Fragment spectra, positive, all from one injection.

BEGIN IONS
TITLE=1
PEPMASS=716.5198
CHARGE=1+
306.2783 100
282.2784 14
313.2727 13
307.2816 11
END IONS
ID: Composition C39H75NO8P+; not identified further. Class: Glycerophospholipids. Estimated probability 0.96. It comes off at 434 s.
Fragment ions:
282.2784 = C18H36NO+
306.2783 = C20H36NO+
313.2727 = C19H37O3+

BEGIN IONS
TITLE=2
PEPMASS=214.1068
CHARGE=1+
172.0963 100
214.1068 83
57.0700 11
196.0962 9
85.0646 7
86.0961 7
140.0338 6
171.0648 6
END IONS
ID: Composition C10H16NO4+; not identified further. Estimated probability 1.00. It comes off at 435 s.
Fragment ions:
57.0700 = C4H9+
85.0646 = C5H9O+
86.0961 = C5H12N+
140.0338 = C6H6NO3+ loss of C4H10O
171.0648 = C8H11O4+ loss of C2H5N
172.0963 = C8H14NO3+ loss of C2H2O
196.0962 = C10H14NO3+ loss of H2O
214.1068 = precursor

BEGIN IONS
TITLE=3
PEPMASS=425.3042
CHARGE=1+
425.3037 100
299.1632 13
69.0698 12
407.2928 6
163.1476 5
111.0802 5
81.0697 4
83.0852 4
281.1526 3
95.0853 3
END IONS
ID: Ion formula probably C28H41O3+. Estimated probability 0.84. It comes off at 436 s.
Fragment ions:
69.0698 = C5H9+
81.0697 = C6H9+
83.0852 = C6H11+
95.0853 = C7H11+
111.0802 = C7H11O+
163.1476 = C12H19+
281.1526 = C19H21O2+
299.1632 = C19H23O3+
407.2928 = C28H39O2+ loss of H2O
425.3037 = precursor

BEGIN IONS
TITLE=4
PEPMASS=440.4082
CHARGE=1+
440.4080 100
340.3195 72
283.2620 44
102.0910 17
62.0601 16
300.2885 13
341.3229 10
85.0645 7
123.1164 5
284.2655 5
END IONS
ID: Ion C27H54NO3+, likely [M+H]+ of C27H53NO3; structure open. Class: Fatty Acyls. Estimated probability 0.98. It comes off at 438 s.
Fragment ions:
62.0601 = C2H8NO+
85.0645 = C5H9O+
102.0910 = C5H12NO+
123.1164 = C9H15+
283.2620 = C18H35O2+
300.2885 = C18H38NO2+
340.3195 = C21H42NO2+
440.4080 = precursor
Structure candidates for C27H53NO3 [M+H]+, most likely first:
CCCCCCCCCCCCCCCC(=O)OCCN1C(C)(C)CC(O)CC1(C)C (in silico): 0.20
not listed: 0.80

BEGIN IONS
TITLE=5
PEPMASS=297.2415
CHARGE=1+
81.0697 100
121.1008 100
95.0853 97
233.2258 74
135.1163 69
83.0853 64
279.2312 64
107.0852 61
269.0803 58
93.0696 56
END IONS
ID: Composition C18H33O3+; not identified further. Estimated probability 1.00. It comes off at 439 s.
Fragment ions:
81.0697 = C6H9+
83.0853 = C6H11+
93.0696 = C7H9+
95.0853 = C7H11+
107.0852 = C8H11+
121.1008 = C9H13+
135.1163 = C10H15+
233.2258 = C17H29+ loss of CH2O2 + H2O
279.2312 = C18H31O2+ loss of H2O

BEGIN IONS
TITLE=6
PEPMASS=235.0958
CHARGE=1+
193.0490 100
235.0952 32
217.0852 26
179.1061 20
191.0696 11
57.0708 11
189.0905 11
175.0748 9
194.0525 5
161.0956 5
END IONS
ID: Ion C13H15O4+, likely [M+H]+ of C13H14O4; structure open. Estimated probability 0.77. It comes off at 439 s.
Fragment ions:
161.0956 = C11H13O+ loss of C2H2O3
175.0748 = C11H11O2+ loss of C2H4O2
179.1061 = C11H15O2+ loss of C2O2
189.0905 = C12H13O2+ loss of CH2O2
191.0696 = C11H11O3+ loss of C2H4O
193.0490 = C10H9O4+ loss of C3H6
217.0852 = C13H13O3+ loss of H2O
235.0952 = precursor

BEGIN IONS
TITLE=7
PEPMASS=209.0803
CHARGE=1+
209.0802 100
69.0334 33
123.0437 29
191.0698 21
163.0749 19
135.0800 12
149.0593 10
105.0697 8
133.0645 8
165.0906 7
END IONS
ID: Composition C11H13O4+; not identified further. Estimated probability 1.00. It comes off at 440 s.
Fragment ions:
69.0334 = C4H5O+
105.0697 = C8H9+
123.0437 = C7H7O2+ loss of C4H6O2
133.0645 = C9H9O+ loss of C2H4O3
135.0800 = C9H11O+ loss of C2H2O3
149.0593 = C9H9O2+ loss of C2H4O2
163.0749 = C10H11O2+ loss of CH2O2
165.0906 = C10H13O2+ loss of CO2
191.0698 = C11H11O3+ loss of H2O
209.0802 = precursor

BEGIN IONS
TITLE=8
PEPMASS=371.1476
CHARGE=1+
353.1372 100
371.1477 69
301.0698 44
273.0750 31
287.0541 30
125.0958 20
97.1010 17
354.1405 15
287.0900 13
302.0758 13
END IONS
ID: Composition C21H23O6+; not identified further. Estimated probability 0.99. It comes off at 440 s.
Fragment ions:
97.1010 = C7H13+
125.0958 = C8H13O+
273.0750 = C15H13O5+ loss of C6H10O
287.0541 = C15H11O6+ loss of C6H12
287.0900 = C16H15O5+ loss of C5H8O
301.0698 = C16H13O6+ loss of C5H10
353.1372 = C21H21O5+ loss of H2O
371.1477 = precursor

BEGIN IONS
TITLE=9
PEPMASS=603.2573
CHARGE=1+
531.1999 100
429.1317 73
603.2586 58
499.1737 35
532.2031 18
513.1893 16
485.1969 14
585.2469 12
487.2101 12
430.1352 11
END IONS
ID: Unknown. It comes off at 442 s.

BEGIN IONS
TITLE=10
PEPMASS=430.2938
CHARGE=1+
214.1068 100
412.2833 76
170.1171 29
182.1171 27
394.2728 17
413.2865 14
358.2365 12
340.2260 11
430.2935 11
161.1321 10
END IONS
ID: Level 2: C26H39NO4 | [M+H]+ | CCC(C)c1c(O)c(C(=O)C2C3C(C)CC(C)CC3C=CC2C2(C)OC2C)c(O)n1C. It comes off at 442 s.
Fragment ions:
161.1321 = C12H17+
170.1171 = C9H16NO2+
182.1171 = C10H16NO2+
214.1068 = C10H16NO4+
340.2260 = C22H30NO2+ loss of C4H10O2
358.2365 = C22H32NO3+ loss of C4H8O
394.2728 = C26H36NO2+ loss of 2 H2O
412.2833 = C26H38NO3+ loss of H2O
430.2935 = precursor

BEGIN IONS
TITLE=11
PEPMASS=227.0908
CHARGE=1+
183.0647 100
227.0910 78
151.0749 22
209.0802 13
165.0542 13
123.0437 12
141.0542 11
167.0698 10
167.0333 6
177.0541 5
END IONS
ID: Ion C11H15O5+, likely [M+H]+ of C11H14O5; structure open. Estimated probability 0.99. It comes off at 443 s.
Fragment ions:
123.0437 = C7H7O2+
141.0542 = C7H9O3+ loss of C4H6O2
151.0749 = C9H11O2+ loss of C2H4O3
165.0542 = C9H9O3+ loss of C2H6O2
167.0333 = C8H7O4+ loss of C3H8O
167.0698 = C9H11O3+ loss of C2H4O2
177.0541 = C10H9O3+ loss of CH6O2
183.0647 = C9H11O4+ loss of C2H4O
209.0802 = C11H13O4+ loss of H2O
227.0910 = precursor
Structure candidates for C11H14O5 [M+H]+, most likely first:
pyrenocine B, COc1cc(=O)oc(C)c1C(=O)CC(C)O: 0.21
Isochlamydosporol, COc1cc(=O)oc2c1C(O)OC(C)C2C: 0.09
not listed: 0.70

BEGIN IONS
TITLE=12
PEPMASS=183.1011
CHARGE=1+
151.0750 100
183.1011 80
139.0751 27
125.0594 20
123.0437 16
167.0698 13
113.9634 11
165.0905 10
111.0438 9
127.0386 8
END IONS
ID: Ion C10H15O3+, likely [M+H]+ of C10H14O3; structure open. Estimated probability 0.97. It comes off at 444 s.
Fragment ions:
111.0438 = C6H7O2+ loss of C4H8O
123.0437 = C7H7O2+ loss of C3H8O
125.0594 = C7H9O2+ loss of C3H6O
127.0386 = C6H7O3+ loss of C4H8
139.0751 = C8H11O2+ loss of C2H4O
151.0750 = C9H11O2+ loss of CH4O
165.0905 = C10H13O2+ loss of H2O
167.0698 = C9H11O3+ loss of CH4
183.1011 = precursor

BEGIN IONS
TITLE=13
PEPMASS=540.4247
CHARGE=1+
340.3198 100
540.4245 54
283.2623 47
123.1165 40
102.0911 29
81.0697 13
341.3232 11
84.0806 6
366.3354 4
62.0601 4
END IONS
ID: Composition C31H58NO6+; not identified further. Class: Fatty Acyls. Estimated probability 0.99. It comes off at 446 s.
Fragment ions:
62.0601 = C2H8NO+
81.0697 = C6H9+
84.0806 = C5H10N+
102.0911 = C5H12NO+
123.1165 = C9H15+
283.2623 = C18H35O2+
340.3198 = C21H42NO2+
366.3354 = C23H44NO2+
540.4245 = precursor

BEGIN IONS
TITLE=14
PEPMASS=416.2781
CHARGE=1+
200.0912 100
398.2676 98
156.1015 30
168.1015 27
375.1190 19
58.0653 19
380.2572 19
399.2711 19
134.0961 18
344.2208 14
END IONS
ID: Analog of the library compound (CCC(C)c1c(O)c(C(=O)C2C3C(C)CC(C)CC3C=CC2C2(C)OC2C)c(O)n1C); mass difference -14.0157, -CH2. 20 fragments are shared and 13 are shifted. Ion C25H38NO4+, neutral C25H37NO4. Suggests one CH2 fewer (demethylated form or lower homolog). The link is tentative. It comes off at 447 s.
Fragment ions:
156.1015 = C8H14NO2+
168.1015 = C9H14NO2+
200.0912 = C9H14NO4+
344.2208 = C21H30NO3+ loss of C4H8O
380.2572 = C25H34NO2+ loss of 2 H2O
398.2676 = C25H36NO3+ loss of H2O

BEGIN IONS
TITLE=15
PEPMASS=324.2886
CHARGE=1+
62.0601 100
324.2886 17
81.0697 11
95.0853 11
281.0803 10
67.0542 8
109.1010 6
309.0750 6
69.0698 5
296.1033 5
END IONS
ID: [M+H]+ of NAE 18:2, C20H37NO2. Estimated probability 0.96. It comes off at 449 s.
Fragment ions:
62.0601 = C2H8NO+
67.0542 = C5H7+
69.0698 = C5H9+
81.0697 = C6H9+
95.0853 = C7H11+
109.1010 = C8H13+
324.2886 = precursor

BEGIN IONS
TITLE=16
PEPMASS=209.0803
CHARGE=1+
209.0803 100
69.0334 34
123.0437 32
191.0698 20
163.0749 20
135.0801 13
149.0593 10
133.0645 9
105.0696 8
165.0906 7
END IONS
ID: Composition C11H13O4+; not identified further. Estimated probability 1.00. It comes off at 451 s.
Fragment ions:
69.0334 = C4H5O+
105.0696 = C8H9+
123.0437 = C7H7O2+ loss of C4H6O2
133.0645 = C9H9O+ loss of C2H4O3
135.0801 = C9H11O+ loss of C2H2O3
149.0593 = C9H9O2+ loss of C2H4O2
163.0749 = C10H11O2+ loss of CH2O2
165.0906 = C10H13O2+ loss of CO2
191.0698 = C11H11O3+ loss of H2O
209.0803 = precursor

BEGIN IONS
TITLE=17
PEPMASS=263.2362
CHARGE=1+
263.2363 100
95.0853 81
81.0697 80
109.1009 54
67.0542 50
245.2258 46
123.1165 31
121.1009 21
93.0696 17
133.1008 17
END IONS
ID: Composition C18H31O+; not identified further. Estimated probability 1.00. It comes off at 452 s.
Fragment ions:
67.0542 = C5H7+
81.0697 = C6H9+
93.0696 = C7H9+
95.0853 = C7H11+
109.1009 = C8H13+
121.1009 = C9H13+
123.1165 = C9H15+
133.1008 = C10H13+
245.2258 = C18H29+ loss of H2O
263.2363 = precursor

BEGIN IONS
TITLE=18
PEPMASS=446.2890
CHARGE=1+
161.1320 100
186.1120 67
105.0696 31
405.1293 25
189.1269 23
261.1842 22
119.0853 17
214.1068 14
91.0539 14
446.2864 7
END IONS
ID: Composition C26H40NO5+; not identified further. Estimated probability 0.99. It comes off at 453 s.
Fragment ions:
91.0539 = C7H7+
105.0696 = C8H9+
119.0853 = C9H11+
161.1320 = C12H17+
186.1120 = C9H16NO3+
189.1269 = C13H17O+
214.1068 = C10H16NO4+
261.1842 = C17H25O2+
446.2864 = precursor

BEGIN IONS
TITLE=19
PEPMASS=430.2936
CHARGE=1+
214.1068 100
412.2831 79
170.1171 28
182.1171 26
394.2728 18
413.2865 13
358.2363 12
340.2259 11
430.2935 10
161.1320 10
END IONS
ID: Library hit: CCC(C)c1c(O)c(C(=O)C2C3C(C)CC(C)CC3C=CC2C2(C)OC2C)c(O)n1C; C26H39NO4; [M+H]+. It comes off at 453 s.
Fragment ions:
161.1320 = C12H17+
170.1171 = C9H16NO2+
182.1171 = C10H16NO2+
214.1068 = C10H16NO4+
340.2259 = C22H30NO2+ loss of C4H10O2
358.2363 = C22H32NO3+ loss of C4H8O
394.2728 = C26H36NO2+ loss of 2 H2O
412.2831 = C26H38NO3+ loss of H2O
430.2935 = precursor

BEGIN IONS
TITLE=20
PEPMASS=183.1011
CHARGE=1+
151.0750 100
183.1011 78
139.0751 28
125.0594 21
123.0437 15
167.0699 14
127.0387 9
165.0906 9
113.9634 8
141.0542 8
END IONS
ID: Composition C10H15O3+; not identified further. Estimated probability 1.00. It comes off at 455 s.
Fragment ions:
123.0437 = C7H7O2+ loss of C3H8O
125.0594 = C7H9O2+ loss of C3H6O
127.0387 = C6H7O3+ loss of C4H8
139.0751 = C8H11O2+ loss of C2H4O
141.0542 = C7H9O3+ loss of C3H6
151.0750 = C9H11O2+ loss of CH4O
165.0906 = C10H13O2+ loss of H2O
167.0699 = C9H11O3+ loss of CH4
183.1011 = precursor

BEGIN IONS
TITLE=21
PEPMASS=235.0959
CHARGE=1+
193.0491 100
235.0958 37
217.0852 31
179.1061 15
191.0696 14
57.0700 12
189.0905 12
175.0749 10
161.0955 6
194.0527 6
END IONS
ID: Composition C13H15O4+; not identified further. Estimated probability 1.00. It comes off at 457 s.
Fragment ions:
57.0700 = C4H9+
161.0955 = C11H13O+ loss of C2H2O3
175.0749 = C11H11O2+ loss of C2H4O2
179.1061 = C11H15O2+ loss of C2O2
189.0905 = C12H13O2+ loss of CH2O2
191.0696 = C11H11O3+ loss of C2H4O
193.0491 = C10H9O4+ loss of C3H6
217.0852 = C13H13O3+ loss of H2O
235.0958 = precursor

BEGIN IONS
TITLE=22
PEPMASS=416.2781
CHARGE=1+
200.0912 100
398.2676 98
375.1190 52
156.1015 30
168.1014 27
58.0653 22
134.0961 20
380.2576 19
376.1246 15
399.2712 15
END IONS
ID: Ion C25H38NO4+, likely [M+H]+ of C25H37NO4; structure open. Estimated probability 0.97. It comes off at 458 s.
Fragment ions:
58.0653 = C3H8N+
134.0961 = C9H12N+
156.1015 = C8H14NO2+
168.1014 = C9H14NO2+
200.0912 = C9H14NO4+
380.2576 = C25H34NO2+ loss of 2 H2O
398.2676 = C25H36NO3+ loss of H2O
Structure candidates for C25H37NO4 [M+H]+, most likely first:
CC1CC(C)C2C(C=CC(C3(C)OC3C)C2C(=O)C2=C(O)C(C(C)C)N(C)C2=O)C1: 0.30
not listed: 0.70

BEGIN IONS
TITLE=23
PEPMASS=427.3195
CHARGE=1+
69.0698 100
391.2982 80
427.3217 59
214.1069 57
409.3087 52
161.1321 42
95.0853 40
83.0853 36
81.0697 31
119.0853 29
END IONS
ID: Composition C28H43O3+; not identified further. Estimated probability 1.00. It comes off at 458 s.
Fragment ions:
69.0698 = C5H9+
81.0697 = C6H9+
83.0853 = C6H11+
95.0853 = C7H11+
119.0853 = C9H11+
161.1321 = C12H17+
391.2982 = C28H39O+ loss of 2 H2O
409.3087 = C28H41O2+ loss of H2O
427.3217 = precursor

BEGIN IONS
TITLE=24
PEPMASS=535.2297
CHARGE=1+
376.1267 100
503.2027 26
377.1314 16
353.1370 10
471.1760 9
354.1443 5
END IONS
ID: Unknown. It comes off at 460 s.

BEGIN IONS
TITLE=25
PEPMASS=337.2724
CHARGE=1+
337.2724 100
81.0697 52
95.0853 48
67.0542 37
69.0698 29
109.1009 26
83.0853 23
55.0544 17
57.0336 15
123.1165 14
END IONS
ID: Composition C21H37O3+; not identified further. Estimated probability 1.00. It comes off at 460 s.
Fragment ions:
55.0544 = C4H7+
57.0336 = C3H5O+
67.0542 = C5H7+
69.0698 = C5H9+
81.0697 = C6H9+
83.0853 = C6H11+
95.0853 = C7H11+
109.1009 = C8H13+
123.1165 = C9H15+
337.2724 = precursor

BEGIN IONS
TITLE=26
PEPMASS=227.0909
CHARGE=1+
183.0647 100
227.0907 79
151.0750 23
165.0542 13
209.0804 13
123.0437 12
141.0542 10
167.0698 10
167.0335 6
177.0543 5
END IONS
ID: Ion C11H15O5+, likely [M+H]+ of C11H14O5; structure open. Estimated probability 0.99. It comes off at 460 s.
Fragment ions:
123.0437 = C7H7O2+
141.0542 = C7H9O3+ loss of C4H6O2
151.0750 = C9H11O2+ loss of C2H4O3
165.0542 = C9H9O3+ loss of C2H6O2
167.0335 = C8H7O4+ loss of C3H8O
167.0698 = C9H11O3+ loss of C2H4O2
177.0543 = C10H9O3+ loss of CH6O2
183.0647 = C9H11O4+ loss of C2H4O
209.0804 = C11H13O4+ loss of H2O
227.0907 = precursor
Structure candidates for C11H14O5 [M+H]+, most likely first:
pyrenocine B, COc1cc(=O)oc(C)c1C(=O)CC(C)O: 0.21
Isochlamydosporol, COc1cc(=O)oc2c1C(O)OC(C)C2C: 0.09
not listed: 0.70

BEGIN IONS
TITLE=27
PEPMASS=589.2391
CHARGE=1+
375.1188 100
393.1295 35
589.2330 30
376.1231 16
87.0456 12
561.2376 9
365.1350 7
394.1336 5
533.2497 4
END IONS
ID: Unknown. It comes off at 461 s.

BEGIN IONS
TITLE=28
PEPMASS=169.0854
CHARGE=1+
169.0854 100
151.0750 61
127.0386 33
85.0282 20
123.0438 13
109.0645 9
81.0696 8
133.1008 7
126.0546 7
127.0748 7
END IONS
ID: Ion C9H13O3+, likely [M+H]+ of C9H12O3; structure open. Estimated probability 0.96. It comes off at 461 s.
Fragment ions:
81.0696 = C6H9+ loss of C3H4O3
85.0282 = C4H5O2+ loss of C5H8O
109.0645 = C7H9O+ loss of C2H4O2
123.0438 = C7H7O2+ loss of C2H6O
127.0386 = C6H7O3+ loss of C3H6
127.0748 = C7H11O2+ loss of C2H2O
151.0750 = C9H11O2+ loss of H2O
169.0854 = precursor
Structure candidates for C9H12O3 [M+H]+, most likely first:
5-acetyl-2,6-dimethyl-2,3-dihydropyran-4-one, CC(=O)C1=C(C)OC(C)CC1=O: 0.21
2-acetyl-3-hydroxy-5-methylcyclohex-2-en-1-one, CC(=O)C1=C(O)CC(C)CC1=O: 0.12
not listed: 0.67

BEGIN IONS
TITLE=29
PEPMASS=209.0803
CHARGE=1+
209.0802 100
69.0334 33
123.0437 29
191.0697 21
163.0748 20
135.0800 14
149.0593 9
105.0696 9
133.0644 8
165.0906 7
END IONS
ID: Composition C11H13O4+; not identified further. Estimated probability 1.00. It comes off at 462 s.
Fragment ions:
69.0334 = C4H5O+
105.0696 = C8H9+
123.0437 = C7H7O2+ loss of C4H6O2
133.0644 = C9H9O+ loss of C2H4O3
135.0800 = C9H11O+ loss of C2H2O3
149.0593 = C9H9O2+ loss of C2H4O2
163.0748 = C10H11O2+ loss of CH2O2
165.0906 = C10H13O2+ loss of CO2
191.0697 = C11H11O3+ loss of H2O
209.0802 = precursor

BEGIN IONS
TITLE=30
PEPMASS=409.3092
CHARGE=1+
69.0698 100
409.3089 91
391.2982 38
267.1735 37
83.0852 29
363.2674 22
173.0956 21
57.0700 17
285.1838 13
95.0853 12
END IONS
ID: Ion formula probably C28H41O2+. Estimated probability 0.81. It comes off at 462 s.
Fragment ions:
57.0700 = C4H9+
69.0698 = C5H9+
83.0852 = C6H11+
95.0853 = C7H11+
173.0956 = C12H13O+
267.1735 = C19H23O+
285.1838 = C19H25O2+
363.2674 = C26H35O+ loss of C2H6O
391.2982 = C28H39O+ loss of H2O
409.3089 = precursor

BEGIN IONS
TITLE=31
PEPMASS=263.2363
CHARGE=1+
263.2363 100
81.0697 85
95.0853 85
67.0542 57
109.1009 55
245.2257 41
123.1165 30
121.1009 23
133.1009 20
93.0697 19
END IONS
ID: Composition C18H31O+; not identified further. Class: Fatty Acyls. Estimated probability 1.00. It comes off at 462 s.
Fragment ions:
67.0542 = C5H7+
81.0697 = C6H9+
93.0697 = C7H9+
95.0853 = C7H11+
109.1009 = C8H13+
121.1009 = C9H13+
123.1165 = C9H15+
133.1009 = C10H13+
245.2257 = C18H29+ loss of H2O
263.2363 = precursor

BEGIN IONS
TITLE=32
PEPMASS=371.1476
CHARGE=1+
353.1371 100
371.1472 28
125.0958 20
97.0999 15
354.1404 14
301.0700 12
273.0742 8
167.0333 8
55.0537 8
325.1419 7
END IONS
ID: Composition C21H23O6+; not identified further. Estimated probability 0.99. It comes off at 464 s.
Fragment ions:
55.0537 = C4H7+
125.0958 = C8H13O+
167.0333 = C8H7O4+
273.0742 = C15H13O5+ loss of C6H10O
301.0700 = C16H13O6+ loss of C5H10
325.1419 = C20H21O4+ loss of CH2O2
353.1371 = C21H21O5+ loss of H2O
371.1472 = precursor

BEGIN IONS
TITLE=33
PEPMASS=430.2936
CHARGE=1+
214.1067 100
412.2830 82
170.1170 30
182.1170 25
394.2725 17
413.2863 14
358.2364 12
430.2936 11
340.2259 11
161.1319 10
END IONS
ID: [M+H]+ of C26H39NO4; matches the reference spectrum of C1(C)CC(C)CC2C=CC(C3(C)OC3C)C(C(=O)c3c(O)c(C(C)CC)n(C)c3O)C12. It comes off at 464 s.
Fragment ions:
161.1319 = C12H17+
170.1170 = C9H16NO2+
182.1170 = C10H16NO2+
214.1067 = C10H16NO4+
340.2259 = C22H30NO2+ loss of C4H10O2
358.2364 = C22H32NO3+ loss of C4H8O
394.2725 = C26H36NO2+ loss of 2 H2O
412.2830 = C26H38NO3+ loss of H2O
430.2936 = precursor

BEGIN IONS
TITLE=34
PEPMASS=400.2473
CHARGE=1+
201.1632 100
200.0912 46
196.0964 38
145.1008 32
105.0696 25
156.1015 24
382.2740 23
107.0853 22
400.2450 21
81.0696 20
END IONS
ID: Ion C24H34NO4+, likely [M+H]+ of C24H33NO4; structure open. Estimated probability 0.98. It comes off at 465 s.
Fragment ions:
81.0696 = C6H9+
105.0696 = C8H9+
107.0853 = C8H11+
145.1008 = C11H13+
156.1015 = C8H14NO2+
196.0964 = C10H14NO3+
200.0912 = C9H14NO4+
201.1632 = C15H21+
400.2450 = precursor
Structure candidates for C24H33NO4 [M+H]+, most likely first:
CC=CC=CC1C=CC2CC(C)CCC2C1(C)C(=O)C1C(=O)NC(C(C)O)C1=O: 0.17
CC=CC=CC1C=CC2CC(C)CCC2C1(C)C(=O)C1=C(O)C(CO)N(C)C1=O (in silico): 0.07
not listed: 0.76

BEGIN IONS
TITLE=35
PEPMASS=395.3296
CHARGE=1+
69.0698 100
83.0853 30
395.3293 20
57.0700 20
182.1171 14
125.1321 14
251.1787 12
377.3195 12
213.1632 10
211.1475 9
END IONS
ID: Composition C28H43O+; not identified further. Class: Steroids and steroid derivatives. Estimated probability 1.00. It comes off at 465 s.
Fragment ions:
57.0700 = C4H9+
69.0698 = C5H9+
83.0853 = C6H11+
125.1321 = C9H17+
211.1475 = C16H19+
213.1632 = C16H21+
251.1787 = C19H23+
377.3195 = C28H41+ loss of H2O
395.3293 = precursor

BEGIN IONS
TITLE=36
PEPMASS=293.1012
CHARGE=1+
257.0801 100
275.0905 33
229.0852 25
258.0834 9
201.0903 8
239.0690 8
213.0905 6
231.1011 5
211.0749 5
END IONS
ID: [M+H]+ of C15H16O6. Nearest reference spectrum Altenuene, COc1cc(O)c2c(c1)C1=CC(O)C(O)CC1(C)OC2=O; the fit is partial, so an isomer is as likely. It comes off at 466 s.
Fragment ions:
201.0903 = C13H13O2+ loss of C2H4O4
211.0749 = C14H11O2+ loss of CH6O4
213.0905 = C14H13O2+ loss of CH4O4
229.0852 = C14H13O3+ loss of CH2O2 + H2O
231.1011 = C14H15O3+ loss of CH2O3
239.0690 = C15H11O3+ loss of 3 H2O
257.0801 = C15H13O4+ loss of 2 H2O
275.0905 = C15H15O5+ loss of H2O

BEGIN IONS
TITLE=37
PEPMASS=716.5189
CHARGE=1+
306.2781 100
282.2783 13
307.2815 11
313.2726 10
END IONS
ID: Composition C39H75NO8P+; not identified further. Class: Glycerophospholipids. Estimated probability 0.96. It comes off at 466 s.
Fragment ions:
282.2783 = C18H36NO+
306.2781 = C20H36NO+
313.2726 = C19H37O3+

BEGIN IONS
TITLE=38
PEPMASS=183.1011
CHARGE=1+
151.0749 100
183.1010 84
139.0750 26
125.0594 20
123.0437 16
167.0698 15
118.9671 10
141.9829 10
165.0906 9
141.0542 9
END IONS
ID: Ion C10H15O3+, likely [M+H]+ of C10H14O3; structure open. Estimated probability 0.97. It comes off at 467 s.
Fragment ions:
123.0437 = C7H7O2+ loss of C3H8O
125.0594 = C7H9O2+ loss of C3H6O
139.0750 = C8H11O2+ loss of C2H4O
141.0542 = C7H9O3+ loss of C3H6
151.0749 = C9H11O2+ loss of CH4O
165.0906 = C10H13O2+ loss of H2O
167.0698 = C9H11O3+ loss of CH4
183.1010 = precursor

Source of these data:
Organism: Alternaria
MS platform: Q Exactive
Method: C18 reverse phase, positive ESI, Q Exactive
Time: 3 weeks
Extract: ethyl acetate
Material: fungal culture extract
Title: Chemical and Genetic Fungal Diversity
Repository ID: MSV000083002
